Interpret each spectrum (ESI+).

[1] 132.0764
dominant, > 70 %: [90.0548 [C3H8NO2+ loss of CH2N2] 132.0764 [precursor]]
minor, 10–30 %: [72.0547 84.0814 87.0552 [C3H7N2O+ loss of CH3NO] 87.0794 114.0661 [C4H8N3O+ loss of H2O]]
trace, ≤ 10 %: [69.0434 72.0018 84.0438 86.0614 86.0958 91.0562 115.0539 119.0351]
Identity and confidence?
C4H10N3O2+; most likely C4H9N3O2 as [M+H]+. No structure assigned. Likely class: Carboxylic acids and derivatives. Confidence 1.00. It comes off at 15 s.
Chance of each structure for C4H9N3O2 [M+H]+: 45% Creatine, CN(CC(=O)O)C(=N)N; 10% 2-carbamimidamidopropanoic acid, CC(NC(=N)N)C(=O)O; 3% 2-[[(E)-aminomethylideneamino]-methylamino]acetic acid, CN(CC(=O)O)N=CN; 42% not listed

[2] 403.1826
dominant, > 70 %: [241.1296 [C10H17N4O3+ loss of C6H10O5] 319.1403 [C15H19N4O4+ loss of CH8O4]]
major, 30–70 %: [109.0758 [C6H9N2+] 170.0929 [C7H12N3O2+] 196.0711 [C8H10N3O3+] 331.1407 [C16H19N4O4+ loss of H8O4] 349.1517]
minor, 10–30 %: [124.0859 [C6H10N3+] 126.1029 [C6H12N3+] 137.0461 [C5H5N4O+] 138.0544 [C7H8NO2+] 152.0813 [C7H10N3O+] 153.0656 [C7H9N2O2+] 162.0551 [C9H8NO2+] 179.0822 [C9H11N2O2+] 212.1025 [C9H14N3O3+ loss of C7H13NO5] 224.1023 [C10H14N3O3+ loss of C6H13NO5] 242.1320 283.1409 [C14H21NO5+•] 320.1449 367.1613 [C16H23N4O6+ loss of 2 H2O]]
trace, ≤ 10 %: [97.0760 [C5H9N2+] 132.0754 136.0749 [C8H10NO+] 150.0555 [C8H8NO2+] 168.1141 180.0660 [C9H10NO3+] 180.1151 197.0728 197.1364 253.1294 [C11H17N4O3+ loss of C5H10O5] 287.1552 [C8H23N4O7+ loss of C8H4O] 307.1383 [C13H23O8+ loss of C3H4N4] 332.1453 350.1550 385.1744]
Annotation?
C16H27N4O8+; most likely C16H26N4O8 as [M+H]+. No structure assigned. Confidence 0.98. It comes off at 18 s.
Chance of each structure for C16H26N4O8 [M+H]+: 23% Cn1cncc1CC(NC(=O)CCNCC(=O)C(O)C(O)C(O)CO)C(=O)O (in silico); 77% not listed

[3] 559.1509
dominant, > 70 %: [159.0275 [C5H4N4NaO+]]
major, 30–70 %: [291.0696]
minor, 10–30 %: [276.1438]
trace, ≤ 10 %: [132.1030 137.0453 [C5H5N4O+] 160.0302 224.0385 [C5H7N5NaO4+] 230.1367 248.1489 258.1339 292.0720 293.0734 294.1575 311.0321 329.0425]
Identity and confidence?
The ion is C20H24N8NaO10+. Likely class: Purine nucleosides. Confidence 0.99. It comes off at 27 s.
Chance of each structure for C10H12N4O5 [2M+Na]+: 30% Inosine, O=c1nc[nH]c2c1ncn2C1OC(CO)C(O)C1O; 70% not listed

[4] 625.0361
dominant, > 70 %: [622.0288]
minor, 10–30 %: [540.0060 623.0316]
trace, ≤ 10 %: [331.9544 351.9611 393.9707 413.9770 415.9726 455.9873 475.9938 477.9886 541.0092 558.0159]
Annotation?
No confident match or formula. It comes off at 133 s.

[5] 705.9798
dominant, > 70 %: [644.0096 [C19H22FKO19S+•]]
minor, 10–30 %: [602.0255 645.0145 705.9780 [precursor]]
trace, ≤ 10 %: [603.0212 [C17H21FKO20+ loss of C2HNS2] 622.0333 [C18H21FNO20S+ loss of CHKS] 685.9661]
Annotation?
Best formula C19H22FNO20S2 as [M+K]+; not identified further. It comes off at 139 s.

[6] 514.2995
dominant, > 70 %: [514.3006 [precursor]]
major, 30–70 %: [229.1538 [C11H21N2O3+] 286.1489]
minor, 10–30 %: [70.0645 [C4H8N+] 258.1581 [C13H18N6+•] 401.2193]
trace, ≤ 10 %: [112.0879 115.0875 130.0494 [C5H8NO3+] 140.0788 304.1648 [C16H22N3O3+] 369.2378 [C19H33N2O5+ loss of C3H7N5O2] 466.2700 496.2836]
What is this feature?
C22H40N7O7+; most likely C22H39N7O7 as [M+H]+. No structure assigned. Confidence 0.97. It comes off at 191 s.

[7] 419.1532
dominant, > 70 %: [317.0844 [C11H18NaO9+ loss of C5H10O2]]
major, 30–70 %: [419.1531 [precursor]]
minor, 10–30 %: [318.0847]
trace, ≤ 10 %: [116.0707 185.0413 224.1063 229.0701]
Identity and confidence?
C16H28NaO11+; most likely C16H28O11 as [M+Na]+. No structure assigned. Likely class: Fatty Acyls. Confidence 0.99. It comes off at 194 s.
Chance of each structure for C16H28O11 [M+Na]+: 14% CCC(C)C(=O)OC1OC(COC2OCC(O)C(O)C2O)C(O)C(O)C1O; 6% 1-(3-Methylbutanoyl)-6-apiosylglucose, CC(C)CC(=O)OC1OC(COC2OCC(O)(CO)C2O)C(O)C(O)C1O; 80% not listed

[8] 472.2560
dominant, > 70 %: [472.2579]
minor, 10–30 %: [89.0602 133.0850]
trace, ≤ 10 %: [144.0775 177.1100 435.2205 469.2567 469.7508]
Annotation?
Unassigned. It comes off at 266 s.

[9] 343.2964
dominant, > 70 %: [240.2325 [C15H30NO+ loss of C4H9NO2]]
minor, 10–30 %: [109.1016 [C8H13+] 241.2328 315.0484]
trace, ≤ 10 %: [183.1736 [C12H23O+ loss of C7H16N2O2] 188.9247 230.9494 297.0374]
What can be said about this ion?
The ion is C19H39N2O3+. Likely class: Carboxylic acids and derivatives. Confidence 1.00. It comes off at 347 s.

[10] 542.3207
dominant, > 70 %: [146.9814 [C2H5NaO4P+]]
major, 30–70 %: [337.2746 483.2481 [C23H41NaO7P+ loss of C3H9N]]
minor, 10–30 %: [184.0748 [C12H10NO+] 338.2769 484.2511 542.3193 [precursor]]
trace, ≤ 10 %: [81.0705 86.0959 [C5H12N+] 87.0997 95.0859 97.1009 104.1064 109.1016 119.0841 121.1011 123.1137 133.1014 135.1171 137.1323 147.1167 148.9852 161.1336 164.9922 240.1003 263.2360 337.2106 339.2778 359.2560 [C21H36NaO3+ loss of C5H14NO4P] 360.2592 361.2747 473.2008 479.1847 485.2537 497.1972 539.3176]
Best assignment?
C26H50NNaO7P+; most likely C26H50NO7P as [M+Na]+. No structure assigned. Likely class: Glycerophospholipids. Confidence 0.95. It comes off at 405 s.

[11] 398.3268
dominant, > 70 %: [85.0285 [C4H5O2+] 398.3255 [precursor]]
minor, 10–30 %: [144.1033 296.2950 [C19H38NO+ loss of C4H6O3]]
trace, ≤ 10 %: [86.0314 93.0690 95.0841 97.0995 109.0999 115.9611 121.1003 [C9H13+] 135.1157 [C10H15+] 153.1283 163.1463 184.0761 219.2108 [C16H27+ loss of C7H17NO4] 237.2217 [C16H29O+ loss of C7H15NO3] 339.2186 339.2521 [C20H35O4+ loss of C3H9N] 379.3145]
Best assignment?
The ion is C23H44NO4+. Likely class: Fatty Acyls. Confidence 1.00. It comes off at 421 s.

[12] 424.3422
dominant, > 70 %: [85.0283 [C4H5O2+] 424.3419 [precursor]]
minor, 10–30 %: [144.1015 [C7H14NO2+]]
trace, ≤ 10 %: [81.0695 83.0851 86.0316 93.0700 95.0853 [C7H11+] 97.1012 [C7H13+] 107.0857 109.1015 [C8H13+] 119.0856 121.1013 123.1171 129.0777 133.1008 [C10H13+] 135.1183 137.1306 147.1168 149.1315 151.1115 151.1491 153.1289 157.0480 161.1320 163.1467 175.1480 189.1658 239.1299 241.1447 245.2256 253.1423 263.2368 [C18H31O+ loss of C7H15NO3] 281.1749 283.1899 365.2663]
What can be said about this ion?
[M+H]+ of CAR 18:2, C25H45NO4 (rule-based lipid annotation). Double-bond position and branching are not determined. It comes off at 433 s.

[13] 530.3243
dominant, > 70 %: [389.3046 [C25H41O3+ loss of C2H8NO4P]]
major, 30–70 %: [195.0034]
minor, 10–30 %: [81.0692 [C6H9+] 95.0842 105.0704 [C8H9+] 107.0854 [C8H11+] 121.1017 [C9H13+] 131.0826 358.3104 [C24H40NO+ loss of C3H9O6P] 390.3095]
trace, ≤ 10 %: [93.0691 [C7H9+] 98.9836 [H4O4P+] 119.0864 133.1004 [C10H13+] 135.1164 [C10H15+] 145.1012 [C11H13+] 146.1031 159.1183 161.1353 173.0199 [C3H10O6P+] 184.0735 [C5H15NO4P+] 203.1778 216.0649 [C12H10NO3+] 315.2643 339.2870 391.3097]
What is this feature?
The ion is C27H49NO7P+. Likely class: Glycerophospholipids. Confidence 1.00. It comes off at 437 s.

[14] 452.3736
dominant, > 70 %: [85.0286 [C4H5O2+] 452.3724 [precursor]]
minor, 10–30 %: [144.1014 [C7H14NO2+]]
trace, ≤ 10 %: [81.0700 83.0857 [C6H11+] 86.0309 87.0324 94.0735 95.0842 97.0993 109.1022 111.1168 121.1030 125.0976 129.0799 133.1020 145.1064 147.1167 [C11H15+] 157.0477 175.1475 241.1414 269.1720 273.2623 283.1909 284.1934 291.2651 309.2087]
What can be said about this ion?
The ion is C27H50NO4+. Likely class: Fatty Acyls. Confidence 1.00. It comes off at 468 s.

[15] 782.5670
dominant, > 70 %: [146.9815 [C2H5NaO4P+] 184.0735]
major, 30–70 %: [599.5013 723.4937 [C39H73NaO8P+ loss of C3H9N] 782.5684 [precursor]]
minor, 10–30 %: [577.5192 [C37H69O4+] 578.5228 600.5042 724.4979]
trace, ≤ 10 %: [86.0964 [C5H12N+] 95.0845 109.0998 147.9846 148.9845 151.1462 164.9933 185.0766 223.1011 239.2320 247.2412 265.2531 379.2842 429.2906 441.2375 467.2532 [C23H41NaO6P+] 478.3302 479.3644 526.3278 575.4996 579.5274 597.4875 598.4835 601.5083 721.4723 725.4982 780.5499]
What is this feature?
Lipid PC 34:1 (C42H82NO8P, [M+Na]+); chains and positions are not fixed. Confidence 0.94. It comes off at 518 s.

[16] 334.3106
dominant, > 70 %: [334.3111 [precursor]]
minor, 10–30 %: [95.0858 [C7H11+]]
trace, ≤ 10 %: [69.0695 [C5H9+] 81.0334 [C5H5O+] 81.0700 [C6H9+] 91.0550 [C7H7+] 93.0708 97.1021 98.0606 [C5H8NO+] 107.0844 [C8H11+] 109.0634 109.1006 [C8H13+] 110.0584 112.0747 [C6H10NO+] 121.1003 [C9H13+] 123.1157 [C9H15+] 126.0924 135.0816 137.1318 [C10H17+ loss of C12H23NO] 139.1006 142.1230 [C8H16NO+ loss of C14H24] 154.1228 [C9H16NO+ loss of C13H24] 155.1245 166.1245 168.1334 182.1561 208.1696 [C13H22NO+ loss of C9H18] 236.2010 [C15H26NO+ loss of C7H14] 261.2260 278.2487]
Which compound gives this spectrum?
The ion is C22H40NO+. Confidence 1.00. It comes off at 547 s.

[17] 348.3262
dominant, > 70 %: [348.3250 [precursor]]
minor, 10–30 %: [112.0748 [C6H10NO+]]
trace, ≤ 10 %: [84.0798 [C5H10N+] 86.0974 331.2091]
What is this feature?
The ion is C23H42NO+. Confidence 1.00. It comes off at 581 s.

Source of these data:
Source given for the study: food metagenome
Mass spectrometer: maXis
Study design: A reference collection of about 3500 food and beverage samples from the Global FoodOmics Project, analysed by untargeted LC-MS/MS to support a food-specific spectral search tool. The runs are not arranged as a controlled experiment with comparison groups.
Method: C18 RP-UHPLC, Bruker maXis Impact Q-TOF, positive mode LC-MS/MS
Extract: ethanol
Material: food and beverage
Dataset: Global Foodomics dataset 3500
